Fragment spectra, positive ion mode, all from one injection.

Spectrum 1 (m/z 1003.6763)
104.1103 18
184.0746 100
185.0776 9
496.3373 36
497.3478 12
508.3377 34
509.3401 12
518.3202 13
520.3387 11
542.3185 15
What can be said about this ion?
No annotation. tR 5.9 min.

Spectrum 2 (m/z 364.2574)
137.0976 35
150.1036 42 C8H12N3+
193.1565 40
194.1613 37
208.1447 55 C11H18N3O+
318.2507 31
336.2641 82 C19H34N3O2+ (loss of CO)
346.2469 100 C20H32N3O2+ (loss of H2O)
347.2516 25
364.2579 99 precursor
Which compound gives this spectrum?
Formula C20H33N3O3 ([M+H]+), rings plus double bonds: 6. No structure assigned. tR 5.3 min.

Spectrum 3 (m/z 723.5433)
146.9578 6 C2N2O4P+
146.9801 11
184.0744 100
185.0697 5
540.3195 5
540.4706 43
541.4766 21
542.4722 5
664.4665 28 C36H68NNaO6P+ (loss of C3H9N)
665.4644 19 C35H67N2NaO6P+ (loss of C4H10)
What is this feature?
The ion is C39H77N2NaO6P+. Likely class: Sphingolipids. Confidence 0.99. tR 8.1 min.

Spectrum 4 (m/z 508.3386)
104.1091 19
109.1000 5 C8H13+
124.9996 7 C2H6O4P+
184.0747 100
258.1142 5
336.3258 9 C22H42NO+
341.3036 58 C21H41O3+
342.3102 8
367.3173 39
368.3270 11
What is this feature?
The ion is C25H51NO7P+. Confidence 0.99. tR 6.5 min.

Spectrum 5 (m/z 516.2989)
126.0233 32 C2H8NO3S+
184.0741 100
199.1485 20 C15H19+
208.0659 21
227.1453 24 C13H23OS+
319.2378 22
337.2482 45
462.2670 50 C26H40NO4S+ (loss of 3 H2O)
463.2667 17
464.2813 29
What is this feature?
Level 4: C26H45NO7S | [M+H]+. tR 4.9 min.

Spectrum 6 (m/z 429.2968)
145.1027 29
159.1192 29
199.1492 23 C15H19+
213.1648 26 C16H21+
253.1938 27 C19H25+
367.2958 23
411.2892 25 C27H39O3+ (loss of H2O)
413.3027 100
414.3053 27
429.2985 72 precursor
Annotation?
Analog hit: Varanic acid | CC(CCC(O)C(C)C(=O)O)C1CCC2C3C(O)CC4CC(O)CCC4(C)C3CC(O)C12C | [M+H-2H2O]+ | delta -2.0157 | -H2. (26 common, 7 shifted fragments) That gives C27H41O4+. The scaffold is a hypothesis. tR 5.1 min.

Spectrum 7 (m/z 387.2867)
145.1032 34
159.1179 29 C12H15+
185.1320 31 C14H17+
199.1484 57 C15H19+
209.1322 31 C16H17+
213.1642 43 C16H21+
227.1427 44 C16H19O+
227.1782 35 C17H23+
369.2767 100 C25H37O2+ (loss of H2O)
370.2833 24
What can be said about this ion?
[M+H-2H2O]+ of C25H42O5: Cholic Acid, Methyl Ester, COC(=O)CCC(C)C1CCC2C3C(O)CC4CC(O)CCC4(C)C3CC(O)C12C. Likely class: Steroids and steroid derivatives. Confidence 0.91. tR 5.6 min.
Possible structures for C25H42O5 [M+H-2H2O]+ (probability): Cholic Acid, Methyl Ester, COC(=O)CCC(C)C1CCC2C3C(O)CC4CC(O)CCC4(C)C3CC(O)C12C (0.91); not listed (0.09)

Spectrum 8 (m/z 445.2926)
155.0869 26 C12H11+
173.0995 50
183.1180 47 C14H15+
197.1321 28 C15H17+
209.1345 22
210.1415 43
211.1484 32 C16H19+
369.2415 57 C24H33O3+ (loss of C3H8O2)
381.2763 35 C26H37O2+ (loss of CH2O2 + H2O)
427.2847 100 C27H39O4+ (loss of H2O)
Annotation?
The ion is C27H41O5+. Confidence 0.97. tR 5.4 min.

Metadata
Source given for the study: animalia
Acquired on: maXis
Preparation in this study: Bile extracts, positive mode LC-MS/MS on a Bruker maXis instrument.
Method: positive mode LC-MS/MS, maXis
Material: bile
Title: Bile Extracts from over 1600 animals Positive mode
